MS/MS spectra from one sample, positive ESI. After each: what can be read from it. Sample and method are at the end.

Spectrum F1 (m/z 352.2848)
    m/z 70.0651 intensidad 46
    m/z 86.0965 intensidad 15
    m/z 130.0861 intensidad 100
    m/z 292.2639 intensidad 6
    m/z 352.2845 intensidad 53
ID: Ion formula C21H38NO3+; adduct and structure open. Estimated probability 0.99. Retention time: 940 s.
Assigned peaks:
352.2845: C21H38NO3+ precursor
292.2639: C19H34NO+ loss of C2H4O2
130.0861: C6H12NO2+
86.0965: C5H12N+
70.0651: C4H8N+

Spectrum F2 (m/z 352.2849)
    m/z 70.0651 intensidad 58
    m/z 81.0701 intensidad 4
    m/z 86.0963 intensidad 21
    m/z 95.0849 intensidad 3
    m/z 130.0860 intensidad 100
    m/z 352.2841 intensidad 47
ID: Ion formula C21H38NO3+; adduct and structure open. Estimated probability 0.99. Retention time: 941 s.
Assigned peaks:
352.2841: C21H38NO3+ precursor
130.0860: C6H12NO2+
86.0963: C5H12N+
70.0651: C4H8N+

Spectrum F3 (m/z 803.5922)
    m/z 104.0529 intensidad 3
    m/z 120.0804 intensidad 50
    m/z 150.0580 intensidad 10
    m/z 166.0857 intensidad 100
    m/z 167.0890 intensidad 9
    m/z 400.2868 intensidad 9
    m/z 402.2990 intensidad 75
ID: Ion formula C50H79N2O6+; adduct and structure open. Class: Carboxylic acids and derivatives. Estimated probability 0.95. Retention time: 941 s.
Assigned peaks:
402.2990: C25H40NO3+
166.0857: C9H12NO2+
120.0804: C8H10N+

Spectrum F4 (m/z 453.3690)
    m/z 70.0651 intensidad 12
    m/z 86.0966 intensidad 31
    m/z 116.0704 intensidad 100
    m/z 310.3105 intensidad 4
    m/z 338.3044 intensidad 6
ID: C26H49N2O4+; most likely C26H48N2O4 as [M+H]+. No structure assigned. Class: Carboxylic acids and derivatives. Estimated probability 0.99. Retention time: 946 s.
Assigned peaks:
338.3044: C21H40NO2+
310.3105: C20H40NO+
116.0704: C5H10NO2+
86.0966: C5H12N+
70.0651: C4H8N+

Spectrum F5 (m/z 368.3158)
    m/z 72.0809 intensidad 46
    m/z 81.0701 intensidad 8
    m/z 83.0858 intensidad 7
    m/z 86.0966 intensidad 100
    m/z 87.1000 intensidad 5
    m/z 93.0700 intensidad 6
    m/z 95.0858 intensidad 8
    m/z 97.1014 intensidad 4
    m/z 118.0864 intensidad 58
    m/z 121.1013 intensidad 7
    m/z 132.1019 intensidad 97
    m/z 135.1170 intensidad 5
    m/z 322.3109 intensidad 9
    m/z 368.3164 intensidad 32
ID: Ion formula C22H42NO3+; adduct and structure open. Class: Carboxylic acids and derivatives. Estimated probability 1.00. Retention time: 948 s.
Assigned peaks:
368.3164: C22H42NO3+ precursor
322.3109: C21H40NO+ loss of CH2O2
135.1170: C10H15+
132.1019: C6H14NO2+
121.1013: C9H13+
118.0864: C5H12NO2+
95.0858: C7H11+
93.0700: C7H9+
86.0966: C5H12N+
83.0858: C6H11+
81.0701: C6H9+
72.0809: C4H10N+

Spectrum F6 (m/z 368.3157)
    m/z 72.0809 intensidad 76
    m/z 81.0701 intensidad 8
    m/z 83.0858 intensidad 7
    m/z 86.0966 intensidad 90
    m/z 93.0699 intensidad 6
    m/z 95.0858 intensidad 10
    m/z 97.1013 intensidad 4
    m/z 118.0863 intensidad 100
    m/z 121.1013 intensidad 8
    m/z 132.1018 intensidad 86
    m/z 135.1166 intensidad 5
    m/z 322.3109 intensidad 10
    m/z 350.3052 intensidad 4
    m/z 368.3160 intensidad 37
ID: Ion formula C22H42NO3+; adduct and structure open. Class: Carboxylic acids and derivatives. Estimated probability 1.00. Retention time: 949 s.
Assigned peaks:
368.3160: C22H42NO3+ precursor
350.3052: C22H40NO2+ loss of H2O
322.3109: C21H40NO+ loss of CH2O2
135.1166: C10H15+
132.1018: C6H14NO2+
121.1013: C9H13+
118.0863: C5H12NO2+
97.1013: C7H13+
95.0858: C7H11+
93.0699: C7H9+
86.0966: C5H12N+
83.0858: C6H11+
81.0701: C6H9+
72.0809: C4H10N+

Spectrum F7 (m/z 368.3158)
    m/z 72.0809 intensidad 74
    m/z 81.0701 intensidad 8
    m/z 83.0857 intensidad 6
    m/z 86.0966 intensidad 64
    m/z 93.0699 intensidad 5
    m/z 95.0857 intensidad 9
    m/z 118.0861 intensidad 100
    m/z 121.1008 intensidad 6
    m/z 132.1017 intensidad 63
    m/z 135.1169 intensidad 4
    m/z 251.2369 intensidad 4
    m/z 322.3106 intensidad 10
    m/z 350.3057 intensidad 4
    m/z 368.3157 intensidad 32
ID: Ion formula C22H42NO3+; adduct and structure open. Class: Carboxylic acids and derivatives. Estimated probability 1.00. Retention time: 951 s.
Assigned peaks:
368.3157: C22H42NO3+ precursor
322.3106: C21H40NO+ loss of CH2O2
135.1169: C10H15+
132.1017: C6H14NO2+
121.1008: C9H13+
118.0861: C5H12NO2+
95.0857: C7H11+
93.0699: C7H9+
86.0966: C5H12N+
83.0857: C6H11+
81.0701: C6H9+
72.0809: C4H10N+

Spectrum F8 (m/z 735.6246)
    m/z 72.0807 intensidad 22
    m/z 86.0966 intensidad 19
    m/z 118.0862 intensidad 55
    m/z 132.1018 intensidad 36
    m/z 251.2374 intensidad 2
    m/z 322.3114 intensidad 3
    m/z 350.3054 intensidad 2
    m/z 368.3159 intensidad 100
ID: Ion formula C44H83N2O6+; adduct and structure open. Class: Carboxylic acids and derivatives. Estimated probability 0.97. Retention time: 951 s.
Assigned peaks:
368.3159: C22H42NO3+
132.1018: C6H14NO2+
118.0862: C5H12NO2+
86.0966: C5H12N+
72.0807: C4H10N+

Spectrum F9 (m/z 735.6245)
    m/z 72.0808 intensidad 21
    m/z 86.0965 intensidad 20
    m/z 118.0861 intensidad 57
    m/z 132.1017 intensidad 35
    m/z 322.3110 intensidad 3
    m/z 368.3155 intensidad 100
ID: Ion formula C44H83N2O6+; adduct and structure open. Class: Carboxylic acids and derivatives. Estimated probability 0.97. Retention time: 952 s.
Assigned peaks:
368.3155: C22H42NO3+
132.1017: C6H14NO2+
118.0861: C5H12NO2+
86.0965: C5H12N+
72.0808: C4H10N+

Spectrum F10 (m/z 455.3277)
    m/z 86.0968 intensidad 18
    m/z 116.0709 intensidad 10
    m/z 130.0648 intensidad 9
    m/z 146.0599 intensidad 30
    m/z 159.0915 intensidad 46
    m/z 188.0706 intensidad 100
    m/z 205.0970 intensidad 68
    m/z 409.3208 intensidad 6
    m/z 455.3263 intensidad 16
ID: C28H43N2O3+; most likely C28H42N2O3 as [M+H]+. No structure assigned. Class: Carboxylic acids and derivatives. Estimated probability 0.99. Retention time: 955 s.
Assigned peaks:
455.3263: C28H43N2O3+ precursor
409.3208: C27H41N2O+ loss of CH2O2
205.0970: C11H13N2O2+
188.0706: C11H10NO2+
159.0915: C10H11N2+
146.0599: C9H8NO+
130.0648: C9H8N+
116.0709: C5H10NO2+
86.0968: C5H12N+

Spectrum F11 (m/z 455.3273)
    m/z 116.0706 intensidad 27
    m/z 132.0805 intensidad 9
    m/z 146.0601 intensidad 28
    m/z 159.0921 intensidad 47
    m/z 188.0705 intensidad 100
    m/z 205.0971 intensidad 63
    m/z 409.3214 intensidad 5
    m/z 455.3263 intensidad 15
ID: C28H43N2O3+; most likely C28H42N2O3 as [M+H]+. No structure assigned. Class: Carboxylic acids and derivatives. Estimated probability 0.99. Retention time: 957 s.
Assigned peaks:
455.3263: C28H43N2O3+ precursor
409.3214: C27H41N2O+ loss of CH2O2
205.0971: C11H13N2O2+
188.0705: C11H10NO2+
159.0921: C10H11N2+
146.0601: C9H8NO+
132.0805: C9H10N+
116.0706: C5H10NO2+

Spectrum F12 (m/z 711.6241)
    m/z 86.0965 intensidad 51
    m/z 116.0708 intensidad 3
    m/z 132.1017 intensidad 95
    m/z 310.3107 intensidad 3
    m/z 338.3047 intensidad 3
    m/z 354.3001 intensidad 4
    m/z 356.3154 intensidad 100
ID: Ion formula C42H83N2O6+; adduct and structure open. Class: Carboxylic acids and derivatives. Estimated probability 0.99. Retention time: 960 s.
Assigned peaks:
356.3154: C21H42NO3+
132.1017: C6H14NO2+
86.0965: C5H12N+

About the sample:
Organism or sample type: Pseudoalteromonas
Acquired on: impact II
Sample: extract: Wet; medium: agar; strain: Cnat-2-18
Study: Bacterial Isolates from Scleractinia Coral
